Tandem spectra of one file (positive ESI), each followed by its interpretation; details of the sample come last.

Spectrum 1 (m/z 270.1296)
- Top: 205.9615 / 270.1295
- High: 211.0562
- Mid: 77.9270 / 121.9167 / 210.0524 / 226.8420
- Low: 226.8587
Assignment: Not annotated. Energy setting: 30.

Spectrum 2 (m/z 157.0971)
- Top: 139.0865 [C7H11N2O+ (loss of H2O)] / 157.0970 [C7H13N2O2+ precursor]
- High: 81.0448 [C4H5N2+ (loss of C3H8O2)] / 95.0604 [C5H7N2+ (loss of C2H6O2)]
- Mid: 83.0604 [C4H7N2+ (loss of C3H6O2)] / 109.0760 [C6H9N2+ (loss of CH4O2)] / 111.0552 [C5H7N2O+ (loss of C2H6O)] / 121.0759 [C7H9N2+ (loss of 2 H2O)]
- Low: 70.0651 / 72.0556 / 82.0526 / 111.0915 [C6H11N2+ (loss of CH2O2)] / 115.0864
Assignment: Likely formula C7H12N2O2 ([M+H]+, ion C7H13N2O2+). Energy setting: 30.
Structure candidates for C7H12N2O2 [M+H]+, most likely first: CC(O)C(O)Cc1cnc[nH]1 (in silico): 17%; something else: 83%

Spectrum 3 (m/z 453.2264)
- Top: 453.2269 [C19H37N2O8S+ precursor]
- High: 85.0285 [C4H5O2+] / 126.0219 [C2H8NO3S+] / 328.2119 [C17H30NO5+ (loss of C2H7NO3S)]
- Mid: 60.0809 [C3H10N+] / 139.1117 [C9H15O+] / 203.1276 [C10H19O4+] / 205.0495 [C11H9O4+] / 274.1109 [C12H20NO4S+ (loss of C7H17NO4)] / 277.0681 / 277.1072
- Low: 69.0701 [C5H9+] / 121.1011 [C9H13+] / 144.1020 [C7H14NO2+] / 226.8492 / 287.1492 [C14H23O6+ (loss of C5H14N2O2S)] / 292.1221 [C12H22NO5S+ (loss of C7H15NO3)] / 327.2278 [C17H31N2O4+ (loss of C2H6O4S)]
Assignment: Likely formula C19H36N2O8S ([M+H]+, ion C19H37N2O8S+). Class: Fatty Acyls. Energy setting: 30.
Structure candidates for C19H36N2O8S [M+H]+, most likely first: C[N+](C)(C)CC(CC(=O)[O-])OC(=O)CCCCCCCCC(=O)NCCS(=O)(=O)O (in silico): 11%; CCCCCCCC(C(=O)NCCS(=O)(=O)O)C(=O)OC(CC(=O)[O-])C[N+](C)(C)C (in silico): 4%; something else: 85%

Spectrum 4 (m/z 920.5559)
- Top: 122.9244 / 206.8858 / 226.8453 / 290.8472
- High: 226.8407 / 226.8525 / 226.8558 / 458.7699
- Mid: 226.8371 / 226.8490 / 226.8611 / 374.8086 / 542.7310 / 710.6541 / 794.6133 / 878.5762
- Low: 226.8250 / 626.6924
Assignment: No annotation. Energy setting: 30.

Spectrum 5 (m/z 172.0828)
- Top: 60.0557 / 172.0830 [C5H10N5O2+ precursor]
- Mid: 113.0345 [C4H5N2O2+ (loss of CH5N3)] / 126.0912
- Low: 70.0651 / 75.0553 / 84.0807 / 98.0349 / 115.0614 / 129.0770 [C4H9N4O+ (loss of HNCO)]
Assignment: Likely formula C5H9N5O2 ([M+H]+, ion C5H10N5O2+). Energy setting: 30.

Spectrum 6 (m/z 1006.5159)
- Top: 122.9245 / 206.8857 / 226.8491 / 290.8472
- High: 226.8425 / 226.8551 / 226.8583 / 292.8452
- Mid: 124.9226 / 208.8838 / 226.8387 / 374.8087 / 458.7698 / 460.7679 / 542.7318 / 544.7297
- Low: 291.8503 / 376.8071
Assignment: No annotation. Energy setting: 30.

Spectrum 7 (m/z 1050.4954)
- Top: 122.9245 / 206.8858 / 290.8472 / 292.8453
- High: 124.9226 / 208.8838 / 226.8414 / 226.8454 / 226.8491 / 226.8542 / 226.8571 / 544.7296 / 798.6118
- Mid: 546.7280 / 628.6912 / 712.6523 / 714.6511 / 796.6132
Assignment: No confident match or formula. Energy setting: 30.

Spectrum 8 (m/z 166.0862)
- Top: 120.0807 [C8H10N+ (loss of CH2O2)] / 166.0861 [C9H12NO2+ precursor]
- Low: 91.0543 / 103.0542 [C8H7+ (loss of CH5NO2)] / 107.0491 / 124.0505 / 131.0491 / 138.0549 / 148.0393 / 149.0458 / 149.0595
Assignment: Ion formula C9H12NO2+; adduct and structure open. Class: Carboxylic acids and derivatives. Energy setting: 30.

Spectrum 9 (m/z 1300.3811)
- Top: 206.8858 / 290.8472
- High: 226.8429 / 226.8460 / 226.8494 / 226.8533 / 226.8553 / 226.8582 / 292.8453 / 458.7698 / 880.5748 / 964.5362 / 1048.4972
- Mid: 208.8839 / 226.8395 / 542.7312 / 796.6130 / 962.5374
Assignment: Unknown. Energy setting: 30.

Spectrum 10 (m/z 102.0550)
- Top: 60.0445 [C2H6NO+ (loss of C2H2O)] / 84.0445 [C4H6NO+ (loss of H2O)] / 84.0557 / 88.0394 [C3H6NO2+ (loss of CH2)] / 102.0551 [C4H8NO2+ precursor]
- High: 74.0965 / 84.0809
- Mid: 43.0178 [C2H3O+ (loss of C2H5NO)] / 46.0287 [CH4NO+ (loss of C3H4O)] / 56.0495 [C3H6N+ (loss of CH2O2)] / 58.0652 [C3H8N+ (loss of CO2)] / 59.0492 [C3H7O+ (loss of HNCO)] / 59.0730 / 70.0288 [C3H4NO+ (loss of CH4O)] / 74.0601 [C3H8NO+ (loss of CO)] / 85.0397
- Low: 72.0808 / 85.0285 [C4H5O2+ (loss of NH3)]
Assignment: Ion formula C4H8NO2+; adduct and structure open. Energy setting: 30.

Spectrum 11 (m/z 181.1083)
- Top: 181.1080 [C8H13N4O+ precursor]
- Mid: 69.0335 [C4H5O+ (loss of C4H8N4)] / 124.0504 [C5H6N3O+ (loss of C3H7N)] / 135.0553 [C7H7N2O+ (loss of CH6N2)] / 138.0661 [C6H8N3O+ (loss of C2H5N)] / 142.0611
- Low: 70.0652 [C4H8N+ (loss of C4H5N3O)] / 95.0603 [C5H7N2+ (loss of C3H6N2O)] / 96.0445 [C5H6NO+ (loss of C3H7N3)] / 124.0393 / 133.0317 / 135.0915 / 136.0631 / 137.0708 [C7H9N2O+ (loss of CH4N2)] / 163.0423 / 163.0865 / 164.0818 [C8H10N3O+ (loss of NH3)] / 168.0402
Assignment: Ion formula C8H13N4O+; adduct and structure open. Energy setting: 30.

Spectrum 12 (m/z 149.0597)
- Top: 103.0542 [C8H7+ (loss of CH2O2)] / 121.0284 [C7H5O2+ (loss of C2H4)]
- High: 93.0699 [C7H9+ (loss of C2O2)] / 107.0491 [C7H7O+ (loss of C2H2O)] / 121.0646 [C8H9O+ (loss of CO)] / 131.0491 [C9H7O+ (loss of H2O)] / 149.0597 [C9H9O2+ precursor]
- Mid: 65.0386 [C5H5+ (loss of C4H4O2)] / 79.0543 [C6H7+ (loss of C3H2O2)] / 88.0757 / 93.0336 [C6H5O+ (loss of C3H4O)] / 108.0443 / 121.0397
Assignment: Ion formula C9H9O2+; adduct and structure open. Energy setting: 30.

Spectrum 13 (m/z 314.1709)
- Top: 182.1287 [C9H16N3O+ (loss of C5H8O4)] / 314.1713 [C14H24N3O5+ precursor]
- High: 95.0604 [C5H7N2+] / 112.0869 [C5H10N3+]
- Mid: 85.0285 [C4H5O2+] / 109.0760 [C6H9N2+] / 136.0617 / 152.0566 / 164.1181 [C9H14N3+ (loss of C5H10O5)]
- Low: 97.0283 [C5H5O2+] / 100.0757 / 226.8437 / 226.8522
Assignment: Likely formula C14H23N3O5 ([M+H]+, ion C14H24N3O5+). Energy setting: 30.

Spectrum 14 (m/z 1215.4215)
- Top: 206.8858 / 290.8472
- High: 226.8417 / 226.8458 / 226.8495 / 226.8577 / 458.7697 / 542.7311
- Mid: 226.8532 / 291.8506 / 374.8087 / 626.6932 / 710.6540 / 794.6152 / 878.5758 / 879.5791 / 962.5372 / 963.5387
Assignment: Unknown. Energy setting: 30.

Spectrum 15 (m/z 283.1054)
- Top: 253.0947 [C10H18KN2O3+ (loss of CH2O)]
- High: 283.1035 [C11H20KN2O4+ precursor]
- Mid: 194.0214 [C7H9KNO3+ (loss of C4H11NO)] / 226.8529
- Low: 89.0596 / 110.0711 / 114.8930 / 224.0318 / 226.8421
Assignment: Ion formula C11H20KN2O4+; adduct and structure open. Another ion of the same compound would help confirm this. Energy setting: 30.

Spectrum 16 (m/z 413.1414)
- Top: 136.0617 [C5H6N5+] / 162.0410 [C6H4N5O+] / 281.0992 [C10H13N6O4+ (loss of C5H8O4)]
- Mid: 120.0654 [C4H10NO3+] / 226.8428 / 226.8495 / 226.8523
- Low: 226.8587
Assignment: Formula C15H20N6O8, ion [M+H]+. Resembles N6-Threonylcarbamoyladenosine (CC(O)C(NC(=O)Nc1ncnc2c1ncn2C1OC(CO)C(O)C1O)C(=O)O) but not peak for peak; possibly an isomer. (Nucleosides, nucleotides, and analogues > Purine nucleosides). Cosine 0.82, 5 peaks. Energy setting: 30.

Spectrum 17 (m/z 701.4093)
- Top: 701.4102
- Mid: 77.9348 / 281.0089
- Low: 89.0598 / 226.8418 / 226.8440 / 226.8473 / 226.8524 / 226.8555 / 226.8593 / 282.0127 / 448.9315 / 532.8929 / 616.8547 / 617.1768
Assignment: No annotation. Energy setting: 30.

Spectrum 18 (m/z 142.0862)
- Top: 142.0861 [C7H12NO2+ precursor]
- High: 96.0808 [C6H10N+ (loss of CH2O2)]
- Mid: 68.0495 [C4H6N+ (loss of C3H6O2)] / 70.0651 [C4H8N+ (loss of C3H4O2)] / 96.0638 / 127.0627
- Low: 44.0494 [C2H6N+ (loss of C5H6O2)] / 82.0652 / 95.0604 / 96.0578 / 97.0715 / 97.0886 / 114.0550 / 114.0661 / 114.0913 [C6H12NO+ (loss of CO)] / 124.0505 / 124.0585 / 124.0755
Assignment: Ion formula C7H12NO2+; adduct and structure open. Energy setting: 30.

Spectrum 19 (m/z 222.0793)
- Top: 85.0285 [C4H5O2+ (loss of C4H11NO2S)] / 145.0495 [C6H9O4+ (loss of C2H7NS)]
- High: 205.0527 [C8H13O4S+ (loss of NH3)] / 222.0790 [C8H16NO4S+ precursor]
- Mid: 99.0441 [C5H7O2+ (loss of C3H9NO2S)] / 127.0389 [C6H7O3+ (loss of C2H9NOS)]
Assignment: Ion formula C8H16NO4S+; adduct and structure open. Energy setting: 30.

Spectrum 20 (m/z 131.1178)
- Top: 114.0913 [C6H12NO+ (loss of NH3)] / 131.1178 [C6H15N2O+ precursor]
- High: 72.0808 [C4H10N+ (loss of C2H5NO)]
- Mid: 71.0685 / 72.0445 [C3H6NO+ (loss of C3H9N)] / 86.0965 [C5H12N+ (loss of CH3NO)] / 103.0543
- Low: 60.0445 / 70.0652
Assignment: Ion formula C6H15N2O+; adduct and structure open. Class: Carboximidic acids and derivatives. May be an in-source fragment. Energy setting: 30.

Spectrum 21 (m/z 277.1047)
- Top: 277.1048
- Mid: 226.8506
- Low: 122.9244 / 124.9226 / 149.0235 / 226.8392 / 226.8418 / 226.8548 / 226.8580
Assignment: Not annotated. Energy setting: 30.

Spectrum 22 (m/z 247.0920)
- Top: 84.0445 [C4H6NO+ (loss of C5H9NO5)] / 130.0498 [C5H8NO3+ (loss of C4H7NO3)]
- High: 100.0393 [C4H6NO2+ (loss of C5H9NO4)] / 118.0498 [C4H8NO3+ (loss of C5H7NO3)] / 138.0548 [C7H8NO2+ (loss of C2H7NO4)] / 212.0551 [C9H10NO5+ (loss of H2O + NH3)] / 247.0925 [C9H15N2O6+ precursor]
- Mid: 101.0233 [C4H5O3+ (loss of C5H10N2O3)] / 104.0529 / 114.0549 [C5H8NO2+ (loss of C4H7NO4)] / 116.0704 [C5H10NO2+ (loss of C4H5NO4)] / 129.0661 [C5H9N2O2+ (loss of C4H6O4)] / 147.0763 [C5H11N2O3+ (loss of C4H4O3)] / 166.0496 [C8H8NO3+ (loss of CH7NO3)] / 184.0602 [C8H10NO4+ (loss of CH5NO2)] / 226.8487 / 229.0819 [C9H13N2O5+ (loss of H2O)] / 230.0654 [C9H12NO6+ (loss of NH3)]
Assignment: Likely formula C9H14N2O6 ([M+H]+, ion C9H15N2O6+). Class: Carboxylic acids and derivatives. Energy setting: 30.
Structure candidates for C9H14N2O6 [M+H]+, most likely first: succinylglutamine, NC(=O)CCC(NC(=O)CCC(=O)O)C(=O)O: 43%; 2-[(4-amino-4-oxobutanoyl)amino]pentanedioic acid, NC(=O)CCC(=O)NC(CCC(=O)O)C(=O)O: 8%; something else: 49%

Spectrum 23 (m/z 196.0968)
- Top: 125.0233 [C6H5O3+ (loss of C4H9N)] / 196.0968 [C10H14NO3+ precursor]
- Mid: 70.0652 [C4H8N+ (loss of C6H6O3)] / 81.0336 [C5H5O+ (loss of C5H9NO2)] / 97.0284 [C5H5O2+ (loss of C5H9NO)] / 137.0710
- Low: 79.0179
Assignment: Ion formula C10H14NO3+; adduct and structure open. Class: Furans. Energy setting: 30.

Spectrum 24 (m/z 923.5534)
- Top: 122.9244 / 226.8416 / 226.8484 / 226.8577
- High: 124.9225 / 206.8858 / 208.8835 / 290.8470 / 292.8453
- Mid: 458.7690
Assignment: Unknown. Energy setting: 30.

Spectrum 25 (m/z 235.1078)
- Top: 174.0550 [C10H8NO2+ (loss of C2H7NO)] / 235.1080 [C12H15N2O3+ precursor]
- Mid: 58.0652 [C3H8N+ (loss of C9H7NO3)] / 73.0285 [C3H5O2+ (loss of C9H10N2O)] / 86.0601 [C4H8NO+ (loss of C8H7NO2)] / 146.0603 [C9H8NO+ (loss of C3H7NO2)] / 148.0396 [C8H6NO2+ (loss of C4H9NO)] / 164.0344 [C8H6NO3+ (loss of C4H9N)] / 176.0709 [C10H10NO2+ (loss of C2H5NO)] / 192.0654 [C10H10NO3+ (loss of C2H5N)] / 217.0974 [C12H13N2O2+ (loss of H2O)] / 226.8456
- Low: 57.0700 [C4H9+ (loss of C8H6N2O3)] / 89.0598
Assignment: Ion formula C12H15N2O3+; adduct and structure open. Energy setting: 30.

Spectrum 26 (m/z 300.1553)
- Top: 168.1131 [C8H14N3O+ (loss of C5H8O4)] / 300.1556 [C13H22N3O5+ precursor]
- High: 95.0604 [C5H7N2+]
- Mid: 112.0869 [C5H10N3+ (loss of C8H12O5)] / 150.1026 [C8H12N3+ (loss of C5H10O5)]
- Low: 226.8455
Assignment: Likely formula C13H21N3O5 ([M+H]+, ion C13H22N3O5+). Energy setting: 30.
Structure candidates for C13H21N3O5 [M+H]+, most likely first: CCC(=O)NCCc1cn(C2OC(CO)C(O)C2O)cn1: 35%; something else: 65%

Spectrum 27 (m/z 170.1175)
- Top: 170.1175 [C9H16NO2+ precursor]
- Mid: 100.0757 [C5H10NO+ (loss of C4H6O)] / 124.0869 / 152.0705
- Low: 70.0652 [C4H8N+ (loss of C5H8O2)] / 84.0808 [C5H10N+ (loss of C4H6O2)] / 101.0790 / 109.0760 / 110.0599 [C6H8NO+ (loss of C3H8O)] / 110.0965 [C7H12N+ (loss of C2H4O2)] / 111.0633 / 115.0541 / 124.0757 [C7H10NO+ (loss of C2H6O)] / 124.1120 [C8H14N+ (loss of CH2O2)] / 128.0705 [C6H10NO2+ (loss of C3H6)] / 142.0652 / 142.0862 [C7H12NO2+ (loss of C2H4)] / 142.1227 [C8H16NO+ (loss of CO)]
Assignment: Ion formula C9H16NO2+; adduct and structure open. Energy setting: 30.

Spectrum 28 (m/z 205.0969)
- Top: 146.0600 [C9H8NO+ (loss of C2H5NO)] / 188.0705 [C11H10NO2+ (loss of NH3)]
- High: 84.0808 / 144.0808 [C10H10N+ (loss of CH3NO2)]
- Mid: 85.0285 / 100.0757 / 101.0790 / 118.0650 [C8H8N+ (loss of C3H5NO2)] / 132.0807 [C9H10N+ (loss of C2H3NO2)] / 142.0778 / 142.0862 / 145.0495 / 155.0815 / 159.0917 [C10H11N2+ (loss of CH2O2)] / 160.0757 [C10H10NO+ (loss of CH3NO)] / 170.0726 / 177.0466 / 205.0972 [C11H13N2O2+ precursor]
Assignment: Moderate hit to Tryptophan, OC(=O)C(N)Cc1c[nH]c2ccccc12; C11H12N2O2 as [M+H]+. The formula is firmer than the structure. Alternative with the same formula: O=C(O)CNCc1c[nH]c2ccccc12. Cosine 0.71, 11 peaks. Energy setting: 30.

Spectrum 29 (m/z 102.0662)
- Top: 102.0662 [C3H8N3O+ precursor]
- High: 60.0445 [C2H6NO+ (loss of CH2N2)] / 84.0557 [C3H6N3+ (loss of H2O)]
- Mid: 84.0808 / 85.0397 [C3H5N2O+ (loss of NH3)] / 88.0394
- Low: 43.0178 [C2H3O+ (loss of CH5N3)] / 46.0287 [CH4NO+ (loss of C2H4N2)] / 56.0495 / 57.0448 / 58.0652 / 59.0492 / 59.0730 / 70.0288 / 72.0808 / 74.0601 / 74.0965
Assignment: Likely formula C3H7N3O ([M+H]+, ion C3H8N3O+). Energy setting: 30.
Structure candidates for C3H7N3O [M+H]+, most likely first: Guanidinoacetaldehyde, N=C(N)NCC=O: 7%; 2-amino-4,5-dihydro-1H-imidazol-5-ol, NC1=NCC(O)N1: 3%; something else: 90%
